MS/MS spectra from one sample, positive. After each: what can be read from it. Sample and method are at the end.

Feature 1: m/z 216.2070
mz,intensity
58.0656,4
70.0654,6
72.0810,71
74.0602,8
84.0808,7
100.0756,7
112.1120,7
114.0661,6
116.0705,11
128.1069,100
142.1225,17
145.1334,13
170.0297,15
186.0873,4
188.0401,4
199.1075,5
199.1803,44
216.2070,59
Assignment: C11H26N3O+; most likely C11H25N3O as [M+H]+. No structure assigned. Retention 19 s.
Possible structures for C11H25N3O [M+H]+ (probability): CCCC(=O)NCCCNCCCCN (in silico) 11% | N-[3-(4-aminobutylamino)propyl]-2-methylpropanamide, CC(C)C(=O)NCCCNCCCCN (in silico) 4% | other 85%
Assigned peaks: 216.2070 = C11H26N3O+ (precursor) | 199.1803 = C11H23N2O+ loss of NH3 | 145.1334 = C7H17N2O+ loss of C4H9N | 142.1225 = C8H16NO+ loss of C3H10N2 | 128.1069 = C7H14NO+ loss of C4H12N2 | 112.1120 = C7H14N+ | 100.0756 = C5H10NO+ | 84.0808 = C5H10N+ | 74.0602 = C3H8NO+ | 72.0810 = C4H10N+ | 70.0654 = C4H8N+ | 58.0656 = C3H8N+

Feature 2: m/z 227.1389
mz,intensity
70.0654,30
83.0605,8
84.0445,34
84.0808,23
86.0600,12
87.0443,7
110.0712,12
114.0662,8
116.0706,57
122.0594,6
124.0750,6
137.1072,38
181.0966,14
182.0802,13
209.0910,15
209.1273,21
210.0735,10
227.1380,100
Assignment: Ion formula probably C11H19N2O3+. Retention 20 s.
Assigned peaks: 227.1380 = C11H19N2O3+ (precursor) | 182.0802 = C9H12NO3+ loss of C2H7N | 181.0966 = C9H13N2O2+ loss of C2H6O | 137.1072 = C8H13N2+ loss of C3H6O3 | 124.0750 = C7H10NO+ | 122.0594 = C7H8NO+ | 116.0706 = C5H10NO2+ | 87.0443 = C4H7O2+ | 86.0600 = C4H8NO+ | 84.0808 = C5H10N+ | 84.0445 = C4H6NO+ | 83.0605 = C4H7N2+ | 70.0654 = C4H8N+

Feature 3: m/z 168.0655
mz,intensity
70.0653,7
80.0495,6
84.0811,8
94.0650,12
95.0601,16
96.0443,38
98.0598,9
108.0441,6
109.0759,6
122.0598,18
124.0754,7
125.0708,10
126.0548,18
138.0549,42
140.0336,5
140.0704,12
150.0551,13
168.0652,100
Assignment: Ion formula C8H10NO3+; adduct and structure open. Retention 26 s.
Assigned peaks: 168.0652 = C8H10NO3+ (precursor) | 150.0551 = C8H8NO2+ loss of H2O | 140.0704 = C7H10NO2+ loss of CO | 140.0336 = C6H6NO3+ loss of C2H4 | 138.0549 = C7H8NO2+ loss of CH2O | 126.0548 = C6H8NO2+ loss of C2H2O | 124.0754 = C7H10NO+ loss of CO2 | 122.0598 = C7H8NO+ loss of CH2O2 | 108.0441 = C6H6NO+ loss of C2H4O2 | 98.0598 = C5H8NO+ loss of C3H2O2 | 96.0443 = C5H6NO+ loss of C3H4O2 | 94.0650 = C6H8N+ loss of C2H2O3 | 84.0811 = C5H10N+ loss of C3O3 | 80.0495 = C5H6N+ loss of C3H4O3 | 70.0653 = C4H8N+ loss of C4H2O3

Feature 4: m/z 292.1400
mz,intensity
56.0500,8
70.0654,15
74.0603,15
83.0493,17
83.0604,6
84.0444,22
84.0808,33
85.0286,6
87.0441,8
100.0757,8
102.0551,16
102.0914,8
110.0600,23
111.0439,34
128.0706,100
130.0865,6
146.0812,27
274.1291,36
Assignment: Formula C13H17N5O3 ([M+H]+), rings plus double bonds: 8. No structure assigned. Retention 29 s.
Assigned peaks: 274.1291 = C13H16N5O2+ loss of H2O | 146.0812 = C6H12NO3+ | 130.0865 = C6H12NO2+ | 128.0706 = C6H10NO2+ | 111.0439 = C6H7O2+ | 110.0600 = C6H8NO+ | 102.0914 = C5H12NO+ | 102.0551 = C4H8NO2+ | 100.0757 = C5H10NO+ | 87.0441 = C4H7O2+ | 85.0286 = C4H5O2+ | 84.0808 = C5H10N+ | 84.0444 = C4H6NO+ | 83.0604 = C4H7N2+ | 83.0493 = C5H7O+ | 74.0603 = C3H8NO+ | 70.0654 = C4H8N+ | 56.0500 = C3H6N+

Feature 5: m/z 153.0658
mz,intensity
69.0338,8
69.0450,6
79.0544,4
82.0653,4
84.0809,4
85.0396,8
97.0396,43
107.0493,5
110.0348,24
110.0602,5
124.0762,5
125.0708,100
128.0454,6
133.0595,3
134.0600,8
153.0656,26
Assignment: Ion formula C7H9N2O2+; adduct and structure open. Retention 30 s.
Possible structures for C7H10N2O3 [M+H-H2O]+ (probability): 4-(2-oxo-1H-imidazol-3-yl)butanoic acid, O=C(O)CCCn1cc[nH]c1=O 18% | other 82%
Assigned peaks: 153.0656 = C7H9N2O2+ (precursor) | 125.0708 = C6H9N2O+ loss of CO | 110.0602 = C6H8NO+ loss of HNCO | 97.0396 = C4H5N2O+ loss of C3H4O | 85.0396 = C3H5N2O+ loss of C4H4O | 82.0653 = C5H8N+ loss of C2HNO2 | 69.0450 = C3H5N2+ loss of C4H4O2 | 69.0338 = C4H5O+ loss of C3H4N2O

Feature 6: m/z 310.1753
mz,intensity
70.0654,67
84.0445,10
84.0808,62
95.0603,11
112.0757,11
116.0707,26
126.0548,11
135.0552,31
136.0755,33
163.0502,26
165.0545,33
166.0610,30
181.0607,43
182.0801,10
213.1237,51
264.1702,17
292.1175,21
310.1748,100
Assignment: C15H24N3O4+; most likely C15H23N3O4 as [M+H]+. No structure assigned. Retention 31 s.
Possible structures for C15H23N3O4 [M+H]+ (probability): Pro-Pro-Pro, O=C(O)C1CCCN1C(=O)C1CCCN1C(=O)C1CCCN1 32% | tyrosyllysine, NCCCCC(NC(=O)C(N)Cc1ccc(O)cc1)C(=O)O 3% | other 65%
Assigned peaks: 310.1748 = C15H24N3O4+ (precursor) | 264.1702 = C14H22N3O2+ loss of CH2O2 | 213.1237 = C10H17N2O3+ loss of C5H7NO | 182.0801 = C9H12NO3+ | 181.0607 = C8H9N2O3+ | 166.0610 = C7H8N3O2+ | 165.0545 = C9H9O3+ | 163.0502 = C8H7N2O2+ | 136.0755 = C8H10NO+ | 135.0552 = C7H7N2O+ | 126.0548 = C6H8NO2+ | 116.0707 = C5H10NO2+ | 112.0757 = C6H10NO+ | 95.0603 = C5H7N2+ | 84.0808 = C5H10N+ | 84.0445 = C4H6NO+ | 70.0654 = C4H8N+

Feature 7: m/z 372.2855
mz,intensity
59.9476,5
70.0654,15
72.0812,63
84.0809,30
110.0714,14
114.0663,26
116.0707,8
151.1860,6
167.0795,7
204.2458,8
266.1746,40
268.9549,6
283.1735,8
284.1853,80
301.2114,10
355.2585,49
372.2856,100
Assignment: Formula only (level 4): C19H37N3O4, [M+H]+. Retention 34 s.
Assigned peaks: 372.2856 = C19H38N3O4+ (precursor) | 355.2585 = C19H35N2O4+ loss of NH3 | 301.2114 = C15H29N2O4+ loss of C4H9N | 284.1853 = C15H26NO4+ loss of C4H12N2 | 114.0663 = C4H8N3O+ | 110.0714 = C5H8N3+ | 84.0809 = C5H10N+ | 72.0812 = C4H10N+ | 70.0654 = C4H8N+

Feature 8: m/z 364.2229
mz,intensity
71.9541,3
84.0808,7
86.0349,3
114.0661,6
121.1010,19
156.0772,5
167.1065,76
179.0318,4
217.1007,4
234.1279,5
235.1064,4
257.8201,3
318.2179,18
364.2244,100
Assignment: Ion formula probably C19H30N3O4+. Retention 39 s.
Assigned peaks: 364.2244 = C19H30N3O4+ (precursor) | 318.2179 = C18H28N3O2+ loss of CH2O2 | 234.1279 = C17H16N+ | 217.1007 = C17H13+ | 167.1065 = C10H15O2+ | 156.0772 = C6H10N3O2+ | 121.1010 = C9H13+ | 114.0661 = C4H8N3O+ | 84.0808 = C5H10N+

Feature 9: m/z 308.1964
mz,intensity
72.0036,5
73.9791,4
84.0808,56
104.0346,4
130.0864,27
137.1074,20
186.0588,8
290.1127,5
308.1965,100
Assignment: Ion formula C16H26N3O3+; adduct and structure open. Retention 40 s.
Possible structures for C16H25N3O3 [M+H]+ (probability): CC(=O)NC(CCCCn1c(C)nc2c1CCCC2)C(=O)O (in silico) 9% | CC(=O)NC(CCCCn1ccnc1C1CCCC1)C(=O)O (in silico) 4% | other 87%
Assigned peaks: 308.1965 = C16H26N3O3+ (precursor) | 137.1074 = C8H13N2+ | 130.0864 = C6H12NO2+ | 104.0346 = C3H6NO3+ | 84.0808 = C5H10N+

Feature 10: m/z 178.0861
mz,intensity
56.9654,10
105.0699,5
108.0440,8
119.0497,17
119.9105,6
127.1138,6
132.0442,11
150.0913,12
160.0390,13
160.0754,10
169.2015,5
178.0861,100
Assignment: Ion formula C10H12NO2+; adduct and structure open. May be an in-source fragment. Retention 42 s.
Assigned peaks: 178.0861 = C10H12NO2+ (precursor) | 160.0754 = C10H10NO+ loss of H2O | 150.0913 = C9H12NO+ loss of CO | 132.0442 = C8H6NO+ loss of C2H6O | 119.0497 = C8H7O+ loss of C2H5NO | 108.0440 = C6H6NO+ loss of C4H6O | 105.0699 = C8H9+ loss of C2H3NO2

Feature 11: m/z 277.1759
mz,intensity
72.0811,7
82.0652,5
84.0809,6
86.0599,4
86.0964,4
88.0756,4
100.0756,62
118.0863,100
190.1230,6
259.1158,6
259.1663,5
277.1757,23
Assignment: C12H25N2O5+; most likely C12H24N2O5 as [M+H]+. No structure assigned. Retention 44 s.
Assigned peaks: 277.1757 = C12H25N2O5+ (precursor) | 259.1663 = C12H23N2O4+ loss of H2O | 118.0863 = C5H12NO2+ | 100.0756 = C5H10NO+ | 88.0756 = C4H10NO+ | 84.0809 = C5H10N+ | 82.0652 = C5H8N+ | 72.0811 = C4H10N+

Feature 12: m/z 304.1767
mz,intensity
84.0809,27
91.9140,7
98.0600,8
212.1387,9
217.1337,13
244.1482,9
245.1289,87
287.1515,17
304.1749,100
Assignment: C15H22N5O2+; most likely C15H21N5O2 as [M+H]+. No structure assigned. Retention 45 s.
Possible structures for C15H21N5O2 [M+H]+ (probability): N=C(N)NCCCC1NC(=O)C(Cc2ccccc2)NC1=O 35% | other 65%
Assigned peaks: 304.1749 = C15H22N5O2+ (precursor) | 245.1289 = C14H17N2O2+ loss of CH5N3 | 217.1337 = C13H17N2O+ loss of C2H5N3O | 212.1387 = C10H18N3O2+ loss of C5H4N2 | 98.0600 = C5H8NO+ | 84.0809 = C5H10N+

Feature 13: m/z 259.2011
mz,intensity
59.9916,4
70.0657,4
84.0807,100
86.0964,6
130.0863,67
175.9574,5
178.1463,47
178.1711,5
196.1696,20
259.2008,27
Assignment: C13H27N2O3+; most likely C13H26N2O3 as [M+H]+. No structure assigned. Class: Carboxylic acids and derivatives. Retention 48 s.
Assigned peaks: 259.2008 = C13H27N2O3+ (precursor) | 196.1696 = C12H22NO+ loss of CH5NO2 | 178.1463 = C11H18N2+• | 130.0863 = C6H12NO2+ | 86.0964 = C5H12N+ | 84.0807 = C5H10N+ | 70.0657 = C4H8N+

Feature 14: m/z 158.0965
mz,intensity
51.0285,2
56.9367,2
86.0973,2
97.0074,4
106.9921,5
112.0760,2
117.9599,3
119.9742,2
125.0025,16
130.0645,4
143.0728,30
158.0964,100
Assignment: Ion formula C11H12N+; adduct and structure open. Retention 117 s.
Assigned peaks: 158.0964 = C11H12N+ (precursor) | 143.0728 = C10H9N+• | 130.0645 = C9H8N+ loss of C2H4

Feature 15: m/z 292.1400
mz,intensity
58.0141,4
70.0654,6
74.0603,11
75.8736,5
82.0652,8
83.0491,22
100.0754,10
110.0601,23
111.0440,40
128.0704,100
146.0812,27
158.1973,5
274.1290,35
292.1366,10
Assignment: Formula only (level 4): C13H17N5O3, [M+H]+. Retention 125 s.
Assigned peaks: 274.1290 = C13H16N5O2+ loss of H2O | 146.0812 = C6H12NO3+ | 128.0704 = C6H10NO2+ | 111.0440 = C6H7O2+ | 110.0601 = C6H8NO+ | 100.0754 = C5H10NO+ | 83.0491 = C5H7O+ | 82.0652 = C5H8N+ | 74.0603 = C3H8NO+ | 70.0654 = C4H8N+

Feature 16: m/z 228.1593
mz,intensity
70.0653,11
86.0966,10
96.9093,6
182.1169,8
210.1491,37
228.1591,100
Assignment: Ion formula C12H22NO3+; adduct and structure open. Retention 132 s.
Assigned peaks: 228.1591 = C12H22NO3+ (precursor) | 210.1491 = C12H20NO2+ loss of H2O | 182.1169 = C10H16NO2+ loss of C2H6O | 86.0966 = C5H12N+ | 70.0653 = C4H8N+

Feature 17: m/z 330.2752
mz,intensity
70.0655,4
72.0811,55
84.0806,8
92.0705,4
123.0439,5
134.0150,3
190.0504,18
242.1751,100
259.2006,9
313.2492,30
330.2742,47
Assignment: C17H36N3O3+; most likely C17H35N3O3 as [M+H]+. No structure assigned. Retention 134 s.
Possible structures for C17H35N3O3 [M+H]+ (probability): NCCCCNCCCNC(=O)CCCCCCCCC(=O)O (in silico) 14% | NCCCNCCCCNC(=O)CCCCCCCCC(=O)O (in silico) 7% | other 79%
Assigned peaks: 330.2742 = C17H36N3O3+ (precursor) | 313.2492 = C17H33N2O3+ loss of NH3 | 259.2006 = C13H27N2O3+ loss of C4H9N | 242.1751 = C13H24NO3+ loss of C4H12N2 | 123.0439 = C7H7O2+ | 84.0806 = C5H10N+ | 72.0811 = C4H10N+

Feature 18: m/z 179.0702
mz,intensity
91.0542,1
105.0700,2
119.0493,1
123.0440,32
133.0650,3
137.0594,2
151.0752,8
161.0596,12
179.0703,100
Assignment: Level 3: related to the [M+H]+ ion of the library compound, O=C1CCc2ccc(O)cc2O1, with +CH2 (+14.0157 Da). Likely C10H10O3, observed as [M+H]+. The scaffold is a hypothesis. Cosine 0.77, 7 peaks. Retention 134 s.
Assigned peaks: 179.0703 = C10H11O3+ (precursor) | 161.0596 = C10H9O2+ loss of H2O | 151.0752 = C9H11O2+ loss of CO | 137.0594 = C8H9O2+ loss of C2H2O | 133.0650 = C9H9O+ loss of CH2O2 | 123.0440 = C7H7O2+ loss of C3H4O | 119.0493 = C8H7O+ loss of C2H4O2 | 105.0700 = C8H9+ loss of C2H2O3

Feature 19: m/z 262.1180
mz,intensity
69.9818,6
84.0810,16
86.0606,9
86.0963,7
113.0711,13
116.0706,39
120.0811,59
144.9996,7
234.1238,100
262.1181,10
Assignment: Ion formula C13H16N3O3+; adduct and structure open. Retention 137 s.
Assigned peaks: 262.1181 = C13H16N3O3+ (precursor) | 234.1238 = C12H16N3O2+ loss of CO | 120.0811 = C8H10N+ | 116.0706 = C5H10NO2+ | 113.0711 = C5H9N2O+ | 86.0963 = C5H12N+ | 86.0606 = C4H8NO+ | 84.0810 = C5H10N+

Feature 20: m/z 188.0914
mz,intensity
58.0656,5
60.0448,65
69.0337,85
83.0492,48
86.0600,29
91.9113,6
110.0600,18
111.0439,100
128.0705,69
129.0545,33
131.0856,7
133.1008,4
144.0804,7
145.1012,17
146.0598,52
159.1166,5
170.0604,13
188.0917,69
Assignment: Ion formula C8H14NO4+; adduct and structure open. Retention 141 s.
Assigned peaks: 188.0917 = C8H14NO4+ (precursor) | 129.0545 = C6H9O3+ loss of C2H5NO | 128.0705 = C6H10NO2+ loss of C2H4O2 | 111.0439 = C6H7O2+ loss of C2H7NO2 | 110.0600 = C6H8NO+ loss of C2H6O3 | 86.0600 = C4H8NO+ | 83.0492 = C5H7O+ | 69.0337 = C4H5O+ | 60.0448 = C2H6NO+ | 58.0656 = C3H8N+

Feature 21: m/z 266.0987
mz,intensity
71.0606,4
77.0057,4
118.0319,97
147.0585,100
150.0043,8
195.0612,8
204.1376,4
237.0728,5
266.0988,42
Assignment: C9H20N3O2S2+; most likely C9H19N3O2S2 as [M+H]+. No structure assigned. Class: Carboxylic acids and derivatives. Retention 154 s.
Possible structures for C9H19N3O2S2 [M+H]+ (probability): CC(=O)NCCSSCCNC(=O)CCN (in silico) 21% | other 79%
Assigned peaks: 266.0988 = C9H20N3O2S2+ (precursor) | 237.0728 = C8H17N2O2S2+ loss of CH3N | 195.0612 = C6H15N2OS2+ loss of C3H5NO | 150.0043 = C4H8NOS2+ | 147.0585 = C5H11N2OS+ | 118.0319 = C4H8NOS+ | 77.0057 = C2H5OS+

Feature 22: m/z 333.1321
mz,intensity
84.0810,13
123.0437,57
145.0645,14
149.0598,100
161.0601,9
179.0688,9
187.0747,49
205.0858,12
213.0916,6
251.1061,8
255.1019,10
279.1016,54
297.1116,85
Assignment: Formula C18H20O6 ([M+H]+), rings plus double bonds: 9. No structure assigned. Retention 161 s.
Assigned peaks: 297.1116 = C18H17O4+ loss of 2 H2O | 279.1016 = C18H15O3+ loss of 3 H2O | 255.1019 = C16H15O3+ loss of C2H6O3 | 251.1061 = C17H15O2+ loss of CH6O4 | 213.0916 = C14H13O2+ | 205.0858 = C12H13O3+ | 187.0747 = C12H11O2+ | 161.0601 = C10H9O2+ | 149.0598 = C9H9O2+ | 145.0645 = C10H9O+ | 123.0437 = C7H7O2+

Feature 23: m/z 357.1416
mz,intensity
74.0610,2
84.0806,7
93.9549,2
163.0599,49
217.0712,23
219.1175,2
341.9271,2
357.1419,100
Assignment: Ion formula C17H22N2NaO5+; adduct and structure open. Another ion of the same compound would help confirm this. Retention 173 s.
Assigned peaks: 357.1419 = C17H22N2NaO5+ (precursor) | 217.0712 = C10H12NNaO3+• | 163.0599 = C6H11O5+ | 84.0806 = C5H10N+ | 74.0610 = C3H8NO+

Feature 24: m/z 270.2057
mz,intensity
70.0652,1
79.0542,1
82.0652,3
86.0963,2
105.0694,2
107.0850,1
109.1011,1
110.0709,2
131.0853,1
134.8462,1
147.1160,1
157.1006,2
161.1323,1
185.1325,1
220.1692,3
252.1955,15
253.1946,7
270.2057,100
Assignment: Ion formula C15H28NO3+; adduct and structure open. Retention 173 s.
Assigned peaks: 270.2057 = C15H28NO3+ (precursor) | 252.1955 = C15H26NO2+ loss of H2O | 220.1692 = C14H22NO+ loss of CH6O2 | 185.1325 = C14H17+ loss of CH11NO3 | 161.1323 = C12H17+ | 157.1006 = C12H13+ | 147.1160 = C11H15+ | 131.0853 = C10H11+ | 109.1011 = C8H13+ | 107.0850 = C8H11+ | 105.0694 = C8H9+ | 86.0963 = C5H12N+ | 82.0652 = C5H8N+ | 79.0542 = C6H7+ | 70.0652 = C4H8N+

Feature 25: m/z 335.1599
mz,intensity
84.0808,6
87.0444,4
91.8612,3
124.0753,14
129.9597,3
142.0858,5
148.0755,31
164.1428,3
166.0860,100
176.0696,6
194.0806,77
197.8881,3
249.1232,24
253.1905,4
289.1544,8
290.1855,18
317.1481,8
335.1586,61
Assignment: Ion formula C17H23N2O5+; adduct and structure open. Retention 173 s.
Assigned peaks: 335.1586 = C17H23N2O5+ (precursor) | 317.1481 = C17H21N2O4+ loss of H2O | 289.1544 = C16H21N2O3+ loss of CH2O2 | 249.1232 = C13H17N2O3+ loss of C4H6O2 | 194.0806 = C10H12NO3+ | 176.0696 = C10H10NO2+ | 166.0860 = C9H12NO2+ | 148.0755 = C9H10NO+ | 142.0858 = C7H12NO2+ | 124.0753 = C7H10NO+ | 84.0808 = C5H10N+

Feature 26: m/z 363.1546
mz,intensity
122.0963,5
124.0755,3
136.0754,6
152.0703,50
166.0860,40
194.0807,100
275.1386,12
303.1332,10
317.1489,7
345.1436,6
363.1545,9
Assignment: Ion formula probably C18H23N2O6+. Retention 174 s.
Assigned peaks: 363.1545 = C18H23N2O6+ (precursor) | 345.1436 = C18H21N2O5+ loss of H2O | 317.1489 = C17H21N2O4+ loss of CH2O2 | 303.1332 = C16H19N2O4+ loss of C2H4O2 | 275.1386 = C15H19N2O3+ loss of C3H4O3 | 194.0807 = C10H12NO3+ | 166.0860 = C9H12NO2+ | 152.0703 = C8H10NO2+ | 136.0754 = C8H10NO+ | 122.0963 = C8H12N+

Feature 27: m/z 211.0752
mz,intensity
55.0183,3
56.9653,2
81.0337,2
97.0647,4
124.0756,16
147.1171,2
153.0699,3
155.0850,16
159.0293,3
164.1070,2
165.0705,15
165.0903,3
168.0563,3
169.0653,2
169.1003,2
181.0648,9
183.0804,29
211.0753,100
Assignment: Ion formula C14H11O2+; adduct and structure open. Retention 179 s.
Possible structures for C14H12O3 [M+H-H2O]+ (probability): Resveratrol, Oc1ccc(C=Cc2cc(O)cc(O)c2)cc1 19% | other 81%
Assigned peaks: 211.0753 = C14H11O2+ (precursor) | 183.0804 = C13H11O+ loss of CO | 181.0648 = C13H9O+ loss of CH2O | 169.0653 = C12H9O+ loss of C2H2O | 168.0563 = C12H8O+• | 165.0705 = C13H9+ loss of CH2O2 | 155.0850 = C12H11+ loss of C2O2 | 153.0699 = C12H9+ loss of C2H2O2 | 81.0337 = C5H5O+ | 55.0183 = C3H3O+

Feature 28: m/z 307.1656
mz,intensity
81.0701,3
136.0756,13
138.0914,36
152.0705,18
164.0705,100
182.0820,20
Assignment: Ion formula C16H23N2O4+; adduct and structure open. Retention 181 s.
Assigned peaks: 182.0820 = C9H12NO3+ | 164.0705 = C9H10NO2+ | 152.0705 = C8H10NO2+ | 138.0914 = C8H12NO+ | 136.0756 = C8H10NO+

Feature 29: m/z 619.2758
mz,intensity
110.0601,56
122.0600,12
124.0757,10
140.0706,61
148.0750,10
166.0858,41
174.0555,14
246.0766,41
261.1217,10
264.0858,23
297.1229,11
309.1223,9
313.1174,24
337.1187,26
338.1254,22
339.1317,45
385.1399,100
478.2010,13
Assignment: C33H39N4O8+; most likely C33H38N4O8 as [M+H]+. No structure assigned. Retention 189 s.
Assigned peaks: 478.2010 = C31H28NO4+ | 385.1399 = C20H21N2O6+ | 339.1317 = C16H21NO7+• | 338.1254 = C19H18N2O4+• | 337.1187 = C19H17N2O4+ | 313.1174 = C17H17N2O4+ | 309.1223 = C18H17N2O3+ | 297.1229 = C17H17N2O3+ | 264.0858 = C13H14NO5+ | 246.0766 = C13H12NO4+ | 174.0555 = C10H8NO2+ | 166.0858 = C9H12NO2+ | 148.0750 = C9H10NO+ | 140.0706 = C7H10NO2+ | 124.0757 = C7H10NO+ | 122.0600 = C7H8NO+ | 110.0601 = C6H8NO+

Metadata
Sample origin: Mus musculus
Instrument: Q Exactive
Study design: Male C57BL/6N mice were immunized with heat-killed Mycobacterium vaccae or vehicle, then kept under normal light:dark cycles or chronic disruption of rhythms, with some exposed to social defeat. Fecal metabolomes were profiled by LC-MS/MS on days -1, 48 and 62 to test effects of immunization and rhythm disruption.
Sample: strain: C57BL/6N; time: day 48; material: feces; social defeat: SD; setting: normal light:dark cycle; treatment: heat-killed Mycobacterium vaccae immunization (vs vehicle); method: C18 reverse phase, positive mode, Q Exactive; latitude and longitude as deposited: 40.10 N, 107.25 W
Project: ONR Primary - Stool
